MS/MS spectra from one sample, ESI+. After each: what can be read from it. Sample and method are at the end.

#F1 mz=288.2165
pico 144.0976 intens. 5,
pico 220.9347 intens. 6,
pico 229.1436 intens. 18 = C12H21O4+ loss of C3H9N,
pico 230.1484 intens. 7,
pico 288.2172 intens. 100 = precursor
Annotation?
Ion formula C15H30NO4+; adduct and structure open. RT = 5.3 min

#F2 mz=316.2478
pico 155.1420 intens. 4 = C10H19O+,
pico 257.1732 intens. 15 = C14H25O4+ loss of C3H9N,
pico 258.1742 intens. 2,
pico 316.2481 intens. 100 = precursor
What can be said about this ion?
Ion formula C17H34NO4+; adduct and structure open. Likely class: Fatty Acyls. RT = 6.2 min

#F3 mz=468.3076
pico 124.9983 intens. 11,
pico 166.0610 intens. 4,
pico 184.0732 intens. 100,
pico 185.0770 intens. 9,
pico 285.2422 intens. 4 = C17H33O3+,
pico 450.2984 intens. 5 = C22H45NO6P+ loss of H2O,
pico 451.2897 intens. 4,
pico 468.3075 intens. 33 = precursor
Best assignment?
Ion formula C22H47NO7P+; adduct and structure open. Likely class: Glycerophospholipids. RT = 7.1 min

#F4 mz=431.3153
pico 97.0651 intens. 8 = C6H9O+,
pico 107.0837 intens. 8,
pico 135.1168 intens. 6 = C10H15+,
pico 147.1141 intens. 6,
pico 149.1344 intens. 6,
pico 157.1047 intens. 9,
pico 159.1170 intens. 5 = C12H15+,
pico 173.1318 intens. 5 = C13H17+,
pico 175.1462 intens. 8,
pico 177.1295 intens. 10,
pico 185.1317 intens. 6 = C14H17+,
pico 227.1395 intens. 5,
pico 269.1894 intens. 6 = C19H25O+,
pico 377.2885 intens. 6,
pico 378.2818 intens. 7,
pico 395.2938 intens. 30 = C27H39O2+ loss of 2 H2O,
pico 396.3015 intens. 10 = C27H40O2+•,
pico 413.3034 intens. 20 = C27H41O3+ loss of H2O,
pico 431.3165 intens. 100 = precursor
Identity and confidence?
Ion formula C27H43O4+; adduct and structure open. RT = 8.0 min

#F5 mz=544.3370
pico 121.1042 intens. 6,
pico 146.9810 intens. 21,
pico 166.0629 intens. 7,
pico 184.0724 intens. 29,
pico 339.2859 intens. 15 = C19H40NaO3+,
pico 340.2926 intens. 9,
pico 459.2477 intens. 6 = C21H41NaO7P+ loss of C5H11N,
pico 485.2661 intens. 30 = C23H43NaO7P+ loss of C3H9N,
pico 486.2563 intens. 9 = C22H42NNaO7P+ loss of C4H10,
pico 544.3342 intens. 100 = precursor
Identity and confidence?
Ion formula C26H52NNaO7P+; adduct and structure open. Likely class: Glycerophospholipids. RT = 8.0 min

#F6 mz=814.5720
pico 125.0043 intens. 7,
pico 131.0889 intens. 5,
pico 146.9819 intens. 21,
pico 184.0729 intens. 100,
pico 185.0728 intens. 12,
pico 200.9523 intens. 7,
pico 207.9954 intens. 9,
pico 279.2674 intens. 7,
pico 341.3005 intens. 6,
pico 627.5355 intens. 12,
pico 628.5333 intens. 12,
pico 755.4922 intens. 9 = C43H73NaO7P+ loss of C3H9N,
pico 758.5584 intens. 7,
pico 807.5688 intens. 5,
pico 810.5902 intens. 8,
pico 811.5257 intens. 6,
pico 811.6056 intens. 20,
pico 812.5177 intens. 15,
pico 812.6075 intens. 10,
pico 814.5688 intens. 21 = precursor
What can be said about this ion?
Ion formula C46H82NNaO7P+; adduct and structure open. Likely class: Glycerophospholipids. This ion alone may not settle the call. RT = 10.2 min

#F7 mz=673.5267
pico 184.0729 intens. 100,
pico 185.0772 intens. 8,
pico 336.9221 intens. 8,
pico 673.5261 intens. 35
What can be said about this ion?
C37H74N2O6P+; most likely C37H73N2O6P as [M+H]+. No structure assigned. Likely class: Sphingolipids. RT = 10.6 min

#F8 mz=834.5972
pico 124.9979 intens. 5,
pico 146.9813 intens. 10,
pico 184.0731 intens. 100,
pico 185.0756 intens. 6,
pico 265.2471 intens. 3,
pico 491.2595 intens. 3,
pico 627.5303 intens. 5,
pico 628.5313 intens. 5 = C40H70NO4+,
pico 649.5060 intens. 7,
pico 650.5137 intens. 3,
pico 651.5170 intens. 4,
pico 652.5993 intens. 3,
pico 699.4552 intens. 3,
pico 762.4931 intens. 3,
pico 773.5050 intens. 4,
pico 778.6073 intens. 3,
pico 830.5529 intens. 2,
pico 831.5784 intens. 3,
pico 832.5798 intens. 30,
pico 834.5975 intens. 41 = precursor
What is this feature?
Lipid PC 40:6 (C48H84NO8P, [M+H]+); chains and positions are not fixed. RT = 10.8 min

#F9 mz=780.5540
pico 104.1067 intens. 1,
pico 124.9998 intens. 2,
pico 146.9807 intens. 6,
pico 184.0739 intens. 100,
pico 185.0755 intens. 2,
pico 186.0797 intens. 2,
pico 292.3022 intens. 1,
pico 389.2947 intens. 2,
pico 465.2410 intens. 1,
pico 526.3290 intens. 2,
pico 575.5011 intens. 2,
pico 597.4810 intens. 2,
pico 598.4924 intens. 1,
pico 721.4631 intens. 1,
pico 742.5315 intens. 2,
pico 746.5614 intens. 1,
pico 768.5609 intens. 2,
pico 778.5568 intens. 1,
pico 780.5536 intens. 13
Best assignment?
Ion formula C42H80NNaO8P+; adduct and structure open. Likely class: Glycerophospholipids. This ion alone may not settle the call. RT = 11.1 min

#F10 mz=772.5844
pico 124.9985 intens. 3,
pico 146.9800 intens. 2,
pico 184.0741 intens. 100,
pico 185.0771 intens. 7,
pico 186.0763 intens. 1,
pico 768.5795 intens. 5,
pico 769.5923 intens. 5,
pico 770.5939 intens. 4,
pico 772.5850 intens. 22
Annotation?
Ion formula C43H83NO8P+; adduct and structure open. Likely class: Glycerophospholipids. RT = 11.4 min

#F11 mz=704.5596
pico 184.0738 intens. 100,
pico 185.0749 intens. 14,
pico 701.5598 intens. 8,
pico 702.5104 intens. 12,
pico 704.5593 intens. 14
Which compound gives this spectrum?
C39H79NO7P+; most likely C39H78NO7P as [M+H]+. No structure assigned. Likely class: Glycerophospholipids. RT = 11.6 min

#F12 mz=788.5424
pico 124.9974 intens. 4,
pico 146.9807 intens. 10,
pico 184.0729 intens. 79,
pico 185.0755 intens. 11,
pico 186.0735 intens. 2,
pico 265.2544 intens. 2,
pico 311.2585 intens. 3,
pico 335.2552 intens. 7 = C21H35O3+,
pico 337.2725 intens. 100 = C21H37O3+,
pico 338.2760 intens. 20,
pico 339.2873 intens. 11 = C21H39O3+,
pico 340.2900 intens. 4,
pico 457.2416 intens. 3,
pico 540.4883 intens. 3,
pico 551.5028 intens. 3,
pico 599.5012 intens. 2,
pico 603.5379 intens. 4 = C39H71O4+,
pico 604.5383 intens. 4,
pico 734.5741 intens. 5,
pico 736.5738 intens. 3,
pico 753.5134 intens. 3,
pico 756.5498 intens. 6,
pico 757.5399 intens. 4,
pico 782.5615 intens. 3,
pico 783.5635 intens. 3,
pico 784.5761 intens. 8,
pico 785.5884 intens. 7,
pico 786.5955 intens. 21
Identity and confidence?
Ion formula C42H79NO10P+; adduct and structure open. Likely class: Glycerophospholipids. RT = 11.9 min

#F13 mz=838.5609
pico 120.9673 intens. 4,
pico 124.9967 intens. 4,
pico 146.9824 intens. 17,
pico 184.0728 intens. 100,
pico 185.0776 intens. 11,
pico 187.1463 intens. 6,
pico 207.9968 intens. 4,
pico 337.2734 intens. 13 = C21H37O3+,
pico 338.2720 intens. 4,
pico 339.2893 intens. 97 = C21H39O3+,
pico 340.2906 intens. 13,
pico 341.2922 intens. 6,
pico 361.2779 intens. 9,
pico 363.2880 intens. 4,
pico 385.2711 intens. 30,
pico 386.2772 intens. 17,
pico 387.2886 intens. 17 = C25H39O3+,
pico 388.2976 intens. 7,
pico 505.2278 intens. 4,
pico 650.5076 intens. 4,
pico 653.5400 intens. 4,
pico 783.5897 intens. 5,
pico 785.5073 intens. 4 = C46H74O8P+ loss of 2 H2O + NH3,
pico 821.5238 intens. 5,
pico 824.5313 intens. 4,
pico 834.5926 intens. 8,
pico 835.6398 intens. 4,
pico 836.6135 intens. 34
Which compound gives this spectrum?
Ion formula C46H81NO10P+; adduct and structure open. Likely class: Glycerophospholipids. RT = 12.0 min

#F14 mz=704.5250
pico 104.1025 intens. 1,
pico 107.0869 intens. 2,
pico 111.1151 intens. 2,
pico 121.1025 intens. 2,
pico 124.9994 intens. 3,
pico 146.9814 intens. 2,
pico 184.0735 intens. 100,
pico 185.0765 intens. 6,
pico 186.0784 intens. 3,
pico 266.2837 intens. 3,
pico 279.2631 intens. 2,
pico 308.2975 intens. 2,
pico 313.2722 intens. 2,
pico 339.2915 intens. 17,
pico 340.2918 intens. 5,
pico 364.2587 intens. 8 = C18H39NO4P+,
pico 365.2682 intens. 3,
pico 390.2808 intens. 2,
pico 391.2829 intens. 2,
pico 438.2912 intens. 2,
pico 462.2972 intens. 2,
pico 463.3019 intens. 3,
pico 561.5229 intens. 5 = C37H69O3+,
pico 562.5231 intens. 2,
pico 701.4941 intens. 4,
pico 702.5424 intens. 9,
pico 704.5246 intens. 43 = precursor
Annotation?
C38H75NO8P+; most likely C38H74NO8P as [M+H]+. No structure assigned. Likely class: Glycerophospholipids. RT = 12.5 min

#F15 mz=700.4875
pico 124.9995 intens. 11,
pico 146.9807 intens. 7,
pico 184.0730 intens. 100,
pico 265.2627 intens. 5,
pico 266.2839 intens. 7 = C18H36N+,
pico 313.2718 intens. 5 = C19H37O3+,
pico 314.2682 intens. 3,
pico 339.2880 intens. 37 = C21H39O3+,
pico 340.2895 intens. 9,
pico 364.2591 intens. 21 = C18H39NO4P+,
pico 365.2556 intens. 3,
pico 390.2705 intens. 6,
pico 462.3022 intens. 5,
pico 463.3010 intens. 3,
pico 495.4381 intens. 5 = C31H59O4+,
pico 496.4464 intens. 4,
pico 561.5168 intens. 10,
pico 562.5092 intens. 3,
pico 562.5460 intens. 4,
pico 700.4871 intens. 19 = precursor
Annotation?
C38H71NO8P+; most likely C38H70NO8P as [M+H]+. No structure assigned. Likely class: Glycerophospholipids. RT = 12.5 min

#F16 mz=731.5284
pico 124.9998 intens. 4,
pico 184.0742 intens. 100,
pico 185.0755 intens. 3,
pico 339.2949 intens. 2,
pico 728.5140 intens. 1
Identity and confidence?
Tentative composition C39H76N2O8P+. RT = 12.7 min

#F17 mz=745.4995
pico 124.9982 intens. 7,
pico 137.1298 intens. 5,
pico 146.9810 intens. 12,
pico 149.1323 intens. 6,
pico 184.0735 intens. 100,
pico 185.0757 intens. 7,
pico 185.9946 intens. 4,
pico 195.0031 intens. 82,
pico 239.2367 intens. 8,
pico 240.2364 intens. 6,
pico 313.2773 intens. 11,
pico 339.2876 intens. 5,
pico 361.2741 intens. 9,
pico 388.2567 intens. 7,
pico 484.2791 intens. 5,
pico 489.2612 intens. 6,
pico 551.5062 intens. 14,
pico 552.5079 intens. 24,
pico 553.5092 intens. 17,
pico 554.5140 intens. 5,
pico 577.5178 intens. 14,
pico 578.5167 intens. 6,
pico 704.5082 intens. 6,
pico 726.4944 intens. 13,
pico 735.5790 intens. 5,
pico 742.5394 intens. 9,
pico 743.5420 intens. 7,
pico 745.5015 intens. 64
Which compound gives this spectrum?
No confident match or formula. RT = 12.9 min

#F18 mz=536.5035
pico 250.2549 intens. 11,
pico 251.2653 intens. 6,
pico 262.2525 intens. 96 = C18H32N+,
pico 263.2549 intens. 33,
pico 264.2577 intens. 11,
pico 280.2653 intens. 15 = C18H34NO+,
pico 281.2637 intens. 6,
pico 500.4786 intens. 23 = C34H62NO+ loss of 2 H2O,
pico 518.4934 intens. 100 = C34H64NO2+ loss of H2O,
pico 519.4943 intens. 19
Identity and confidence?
C34H66NO3+; most likely C34H65NO3 as [M+H]+. No structure assigned. Likely class: Sphingolipids. RT = 13.3 min

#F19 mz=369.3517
pico 95.0845 intens. 10 = C7H11+,
pico 105.0698 intens. 5 = C8H9+,
pico 107.0898 intens. 4,
pico 109.1018 intens. 14 = C8H13+,
pico 119.0842 intens. 8 = C9H11+,
pico 123.1150 intens. 5,
pico 133.1000 intens. 9 = C10H13+,
pico 135.1184 intens. 10,
pico 145.0998 intens. 7 = C11H13+,
pico 147.1163 intens. 28 = C11H15+,
pico 148.1199 intens. 7,
pico 149.1309 intens. 7,
pico 160.1232 intens. 6,
pico 161.1329 intens. 15 = C12H17+,
pico 165.1664 intens. 4,
pico 173.1271 intens. 5,
pico 175.1481 intens. 15 = C13H19+,
pico 189.1607 intens. 6,
pico 201.1624 intens. 4 = C15H21+,
pico 215.1844 intens. 6,
pico 217.1950 intens. 5 = C16H25+,
pico 229.2010 intens. 7,
pico 233.2306 intens. 5,
pico 243.2090 intens. 5 = C18H27+,
pico 257.2246 intens. 5 = C19H29+,
pico 259.2391 intens. 8,
pico 287.2728 intens. 5 = C21H35+ loss of C6H10,
pico 369.3505 intens. 100 = precursor
Best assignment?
Ion formula C27H45+; adduct and structure open. Likely class: Steroids and steroid derivatives. RT = 13.5 min

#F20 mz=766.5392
pico 95.0860 intens. 6 = C7H11+,
pico 121.1012 intens. 8 = C9H13+,
pico 133.0993 intens. 8,
pico 135.1171 intens. 10 = C10H15+,
pico 149.1307 intens. 6,
pico 164.0082 intens. 9,
pico 184.0732 intens. 44,
pico 185.0765 intens. 10,
pico 203.1794 intens. 7 = C15H23+,
pico 247.2430 intens. 8 = C18H31+,
pico 265.2543 intens. 6 = C18H33O+,
pico 308.2954 intens. 6 = C20H38NO+,
pico 313.2730 intens. 7 = C19H37O3+,
pico 330.2792 intens. 8 = C22H36NO+,
pico 339.2888 intens. 37 = C21H39O3+,
pico 340.2924 intens. 18,
pico 577.5190 intens. 39 = C37H69O4+,
pico 578.5194 intens. 15,
pico 625.5209 intens. 100 = C41H69O4+,
pico 626.5229 intens. 45,
pico 627.5306 intens. 14 = C41H71O4+,
pico 756.5419 intens. 8,
pico 762.5023 intens. 12,
pico 762.5872 intens. 17,
pico 763.5054 intens. 17,
pico 763.5958 intens. 6,
pico 764.5145 intens. 6,
pico 766.5415 intens. 72 = precursor
Annotation?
Ion formula C43H77NO8P+; adduct and structure open. Likely class: Glycerophospholipids. RT = 13.7 min

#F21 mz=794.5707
pico 125.0011 intens. 6,
pico 146.9810 intens. 15,
pico 184.0733 intens. 100,
pico 185.0784 intens. 10,
pico 186.0807 intens. 3,
pico 339.2899 intens. 4 = C21H39O3+,
pico 340.2901 intens. 3,
pico 341.3032 intens. 5 = C21H41O3+,
pico 342.3008 intens. 3,
pico 603.5349 intens. 4 = C39H71O4+,
pico 604.5357 intens. 3,
pico 605.5545 intens. 4,
pico 655.5691 intens. 3,
pico 726.4974 intens. 4,
pico 727.5002 intens. 3,
pico 782.5704 intens. 7,
pico 783.5762 intens. 6,
pico 784.5043 intens. 3,
pico 790.5489 intens. 6,
pico 791.5529 intens. 6,
pico 792.4926 intens. 4,
pico 792.5576 intens. 6,
pico 794.5665 intens. 19 = precursor
What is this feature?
Tentative composition C45H81NO8P+. RT = 14.3 min

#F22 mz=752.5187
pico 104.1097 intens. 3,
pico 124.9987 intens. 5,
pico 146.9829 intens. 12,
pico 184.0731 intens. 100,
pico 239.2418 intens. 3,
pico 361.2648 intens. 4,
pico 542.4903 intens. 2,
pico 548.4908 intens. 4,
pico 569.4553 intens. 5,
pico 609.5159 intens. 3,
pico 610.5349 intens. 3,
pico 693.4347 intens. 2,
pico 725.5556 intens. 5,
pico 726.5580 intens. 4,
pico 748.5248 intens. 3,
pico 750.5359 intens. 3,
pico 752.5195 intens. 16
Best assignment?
Ion formula C40H76NNaO8P+; adduct and structure open. Likely class: Glycerophospholipids. This ion alone may not settle the call. RT = 15.3 min

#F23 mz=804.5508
pico 119.0835 intens. 1,
pico 125.0022 intens. 2,
pico 146.9822 intens. 22,
pico 157.1004 intens. 1,
pico 161.1283 intens. 1,
pico 184.0731 intens. 100,
pico 185.0777 intens. 4,
pico 186.0764 intens. 2,
pico 203.1780 intens. 2,
pico 239.2390 intens. 1,
pico 263.2356 intens. 1,
pico 269.2266 intens. 1,
pico 313.2734 intens. 4 = C19H37O3+,
pico 416.2177 intens. 1,
pico 478.3289 intens. 3,
pico 489.2389 intens. 2,
pico 490.2361 intens. 1,
pico 599.5055 intens. 5,
pico 600.5033 intens. 3,
pico 621.4824 intens. 13,
pico 622.4894 intens. 5 = C35H70NNaO4P+,
pico 623.4940 intens. 3,
pico 625.5208 intens. 3,
pico 745.4731 intens. 4,
pico 782.5504 intens. 1,
pico 802.6054 intens. 1,
pico 802.6747 intens. 2,
pico 804.5478 intens. 49 = precursor
Identity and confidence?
Ion formula C44H80NNaO8P+; adduct and structure open. Likely class: Glycerophospholipids. RT = 15.6 min

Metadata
Sample origin: Homo sapiens
Mass spectrometer: maXis
Study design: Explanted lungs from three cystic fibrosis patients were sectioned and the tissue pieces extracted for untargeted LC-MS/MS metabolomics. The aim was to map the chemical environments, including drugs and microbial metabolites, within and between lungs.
Sample: material: lung tissue; clinical group: cystic fibrosis; extract: ethyl acetate:methanol:water 2:2:1
Dataset: Cystic Fibrosis Human lung tissue
